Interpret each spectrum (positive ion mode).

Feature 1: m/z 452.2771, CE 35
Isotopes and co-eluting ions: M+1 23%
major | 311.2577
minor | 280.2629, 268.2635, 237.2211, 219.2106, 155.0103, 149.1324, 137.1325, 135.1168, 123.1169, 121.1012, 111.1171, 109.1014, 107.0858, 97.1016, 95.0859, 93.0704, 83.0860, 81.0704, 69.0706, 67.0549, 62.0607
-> Lipid: LPE 16:1 (C21H42NO7P, [M+H]+). Retention time: 107 s.
Fragment ions: m/z 62.0607 C2H8NO+; m/z 67.0549 C5H7+; m/z 69.0706 C5H9+; m/z 81.0704 C6H9+; m/z 83.0860 C6H11+; m/z 93.0704 C7H9+; m/z 95.0859 C7H11+; m/z 97.1016 C7H13+; m/z 109.1014 C8H13+; m/z 121.1012 C9H13+; m/z 123.1169 C9H15+; m/z 135.1168 C10H15+; m/z 137.1325 C10H17+; m/z 149.1324 C11H17+; m/z 219.2106 C16H27+; m/z 237.2211 C16H29O+; m/z 280.2629 C18H34NO+; m/z 311.2577 C19H35O3+

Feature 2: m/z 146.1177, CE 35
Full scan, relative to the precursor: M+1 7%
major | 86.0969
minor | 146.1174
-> Composition C7H16NO2+; not identified further. Likely class: Carboxylic acids and derivatives. Retention time: 110 s.
Fragment ions: m/z 86.0969 C5H12N+; m/z 146.1174 C7H16NO2+ precursor

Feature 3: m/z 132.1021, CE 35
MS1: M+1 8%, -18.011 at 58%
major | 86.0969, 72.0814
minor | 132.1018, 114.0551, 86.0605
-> C6H14NO2+; most likely C6H13NO2 as [M+H]+. No structure assigned. Likely class: Carboxylic acids and derivatives. Retention time: 113 s.
Ranked candidates for C6H13NO2 [M+H]+: 3-Aminocaproic acid, CCCC(N)CC(=O)O (0.12); beta-Homovaline, CC(C)C(N)CC(=O)O (0.06); something else (0.82)
Fragment ions: m/z 72.0814 C4H10N+; m/z 86.0605 C4H8NO+; m/z 86.0969 C5H12N+; m/z 132.1018 C6H14NO2+ precursor

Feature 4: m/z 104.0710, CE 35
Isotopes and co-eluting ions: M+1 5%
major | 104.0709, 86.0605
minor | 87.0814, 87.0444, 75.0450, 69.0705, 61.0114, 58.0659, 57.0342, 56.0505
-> C4H10NO2+; most likely C4H9NO2 as [M+H]+. No structure assigned. Retention time: 117 s.
Ranked candidates for C4H9NO2 [M+H]+: 3-aminoisobutanoic acid, CC(CN)C(=O)O (0.39); something else (0.61)
Fragment ions: m/z 57.0342 C3H5O+; m/z 58.0659 C3H8N+; m/z 75.0450 C3H7O2+; m/z 86.0605 C4H8NO+; m/z 87.0444 C4H7O2+; m/z 104.0709 C4H10NO2+ precursor

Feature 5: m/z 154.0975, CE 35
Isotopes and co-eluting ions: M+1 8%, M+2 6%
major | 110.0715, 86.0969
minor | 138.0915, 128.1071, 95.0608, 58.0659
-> Composition C7H12N3O+; not identified further. Retention time: 117 s.
Fragment ions: m/z 86.0969 C5H12N+; m/z 95.0608 C5H7N2+; m/z 110.0715 C5H8N3+

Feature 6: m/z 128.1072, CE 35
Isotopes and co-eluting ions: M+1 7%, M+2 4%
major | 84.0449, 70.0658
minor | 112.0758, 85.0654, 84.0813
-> Composition C7H14NO+; not identified further. Retention time: 120 s.
Fragment ions: m/z 70.0658 C4H8N+; m/z 84.0449 C4H6NO+; m/z 84.0813 C5H10N+

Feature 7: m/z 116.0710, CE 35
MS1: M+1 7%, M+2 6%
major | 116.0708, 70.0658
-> Composition C5H10NO2+; not identified further. Likely class: Carboxylic acids and derivatives. Retention time: 123 s.
Ranked candidates for C5H9NO2 [M+H]+: Proline, O=C(O)C1CCCN1 (0.32); something else (0.68)
Fragment ions: m/z 70.0658 C4H8N+; m/z 116.0708 C5H10NO2+ precursor

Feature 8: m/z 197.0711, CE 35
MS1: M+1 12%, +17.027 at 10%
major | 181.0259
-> Unassigned. Retention time: 126 s.

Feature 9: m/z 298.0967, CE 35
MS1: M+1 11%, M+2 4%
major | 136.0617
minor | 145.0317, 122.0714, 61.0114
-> 5'-methylthioadenosine, C11H15N5O3S, [M+H]+, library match (level 2). SMILES n1cn(C2OC(CSC)C(O)C2O)c2ncnc(N)c12. Retention time: 126 s.
Fragment ions: m/z 61.0114 C2H5S+; m/z 136.0617 C5H6N5+ protonated adenine; m/z 145.0317 C6H9O2S+

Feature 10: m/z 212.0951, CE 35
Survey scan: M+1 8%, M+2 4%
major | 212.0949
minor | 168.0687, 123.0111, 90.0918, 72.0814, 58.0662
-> Composition C7H18NO4S+; not identified further. Likely class: Organic sulfonic acids and derivatives. Retention time: 132 s.
Fragment ions: m/z 58.0662 C3H8N+; m/z 72.0814 C4H10N+; m/z 90.0918 C4H12NO+; m/z 123.0111 C3H7O3S+; m/z 168.0687 C5H14NO3S+; m/z 212.0949 C7H18NO4S+ precursor

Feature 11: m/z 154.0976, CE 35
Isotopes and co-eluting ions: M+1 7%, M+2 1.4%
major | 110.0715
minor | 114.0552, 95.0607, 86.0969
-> Composition C7H12N3O+; not identified further. Retention time: 139 s.
Fragment ions: m/z 86.0969 C5H12N+; m/z 95.0607 C5H7N2+; m/z 110.0715 C5H8N3+

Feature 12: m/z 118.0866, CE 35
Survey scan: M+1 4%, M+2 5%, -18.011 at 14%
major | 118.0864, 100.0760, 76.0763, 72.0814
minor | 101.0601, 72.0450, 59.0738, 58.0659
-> Composition C5H12NO2+; not identified further. Retention time: 145 s.
Fragment ions: m/z 58.0659 C3H8N+; m/z 72.0450 C3H6NO+; m/z 72.0814 C4H10N+; m/z 76.0763 C3H10NO+; m/z 100.0760 C5H10NO+; m/z 101.0601 C5H9O2+; m/z 118.0864 C5H12NO2+ precursor

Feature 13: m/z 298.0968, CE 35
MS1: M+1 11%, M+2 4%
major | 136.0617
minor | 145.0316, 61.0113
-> Putatively 5'-methylthioadenosine (C11H15N5O3S, [M+H]+): CSCC1OC(n2cnc3c(N)ncnc32)C(O)C1O. (5-deoxyribonucleosides). Retention time: 148 s.
Fragment ions: m/z 61.0113 C2H5S+; m/z 136.0617 C5H6N5+ protonated adenine; m/z 145.0316 C6H9O2S+

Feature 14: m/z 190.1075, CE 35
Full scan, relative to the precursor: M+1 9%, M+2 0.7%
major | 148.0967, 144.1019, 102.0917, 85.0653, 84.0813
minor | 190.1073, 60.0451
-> Composition C8H16NO4+; not identified further. Retention time: 148 s.
Fragment ions: m/z 60.0451 C2H6NO+; m/z 84.0813 C5H10N+; m/z 85.0653 C5H9O+; m/z 102.0917 C5H12NO+; m/z 144.1019 C7H14NO2+; m/z 148.0967 C6H14NO3+; m/z 190.1073 C8H16NO4+ precursor

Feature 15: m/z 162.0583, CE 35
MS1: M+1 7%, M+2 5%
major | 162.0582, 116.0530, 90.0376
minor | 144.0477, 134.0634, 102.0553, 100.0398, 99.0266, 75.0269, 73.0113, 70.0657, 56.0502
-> Composition C6H12NO2S+; not identified further. Retention time: 151 s.
Ranked candidates for C6H11NO2S [M+H]+: 2-methyl-1,3-thiazinane-4-carboxylic acid, CC1NC(C(=O)O)CCS1 (0.07); 2-(ethenylamino)-4-sulfanylbutanoic acid, C=CNC(CCS)C(=O)O (0.06); O=C1SCCC1NCCO (in silico) (0.05); something else (0.82)
Fragment ions: m/z 56.0502 C3H6N+; m/z 70.0657 C4H8N+; m/z 73.0113 C3H5S+; m/z 75.0269 C3H7S+; m/z 90.0376 C3H8NS+; m/z 100.0398 C4H6NO2+; m/z 102.0553 C4H8NO2+; m/z 116.0530 C5H10NS+; m/z 144.0477 C6H10NOS+; m/z 162.0582 C6H12NO2S+ precursor

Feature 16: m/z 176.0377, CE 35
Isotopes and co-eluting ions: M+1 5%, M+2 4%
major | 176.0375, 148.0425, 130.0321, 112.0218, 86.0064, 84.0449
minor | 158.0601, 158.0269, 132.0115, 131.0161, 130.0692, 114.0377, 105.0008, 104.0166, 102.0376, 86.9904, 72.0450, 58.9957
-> Composition C6H10NO3S+; not identified further. Likely class: Carboxylic acids and derivatives. Retention time: 154 s.
Fragment ions: m/z 58.9957 C2H3S+; m/z 72.0450 C3H6NO+; m/z 84.0449 C4H6NO+; m/z 86.0064 C3H4NS+; m/z 86.9904 C3H3OS+; m/z 102.0376 C4H8NS+; m/z 105.0008 C3H5O2S+; m/z 112.0218 C5H6NS+; m/z 130.0321 C5H8NOS+; m/z 131.0161 C5H7O2S+; m/z 132.0115 C4H6NO2S+; m/z 148.0425 C5H10NO2S+; m/z 158.0269 C6H8NO2S+; m/z 176.0375 C6H10NO3S+ precursor

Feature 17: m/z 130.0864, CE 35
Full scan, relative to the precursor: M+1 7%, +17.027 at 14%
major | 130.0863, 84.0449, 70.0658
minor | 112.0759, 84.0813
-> C6H12NO2+; most likely C6H11NO2 as [M+H]+. No structure assigned. Retention time: 157 s.
Ranked candidates for C6H11NO2 [M+H]+: 3-iminohexanoic acid, CCCC(=N)CC(=O)O (0.06); 5-iminohexanoic acid, CC(=N)CCCC(=O)O (0.04); O=C(O)CC1CCCN1 (0.04); something else (0.86)
Fragment ions: m/z 70.0658 C4H8N+; m/z 84.0449 C4H6NO+; m/z 112.0759 C6H10NO+; m/z 130.0863 C6H12NO2+ precursor

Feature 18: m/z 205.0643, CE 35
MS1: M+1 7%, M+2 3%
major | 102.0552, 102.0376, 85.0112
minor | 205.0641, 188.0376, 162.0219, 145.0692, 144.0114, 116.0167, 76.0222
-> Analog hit: Cys-gly | NC(CS)C(=O)NCC(=O)O | [M+H]+ | delta +26.0157 | +C2H2. Formula C7H12N2O3S, [M+H]+. Likely change: C2H2 more (two carbons and a double bond). The formula is firmer than the structure. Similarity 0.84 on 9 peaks. Retention time: 163 s.
Fragment ions: m/z 76.0222 C2H6NS+; m/z 85.0112 C4H5S+; m/z 102.0376 C4H8NS+; m/z 102.0552 C4H8NO2+; m/z 116.0167 C4H6NOS+; m/z 144.0114 C5H6NO2S+; m/z 162.0219 C5H8NO3S+; m/z 188.0376 C7H10NO3S+; m/z 205.0641 C7H13N2O3S+ precursor

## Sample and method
Sample origin: Saccharomyces cerevisiae
MS platform: Thermo Q Exactive Orbitrap
Sample metadata: material: yeast cells; medium: yeast Synthetic Complete Medium; genotype: histone H3 H113N mutant; extract: 80% methanol
Study: A pathogenic role for histone H3 copper reductase activity in a yeast model of Friedreich’s Ataxia
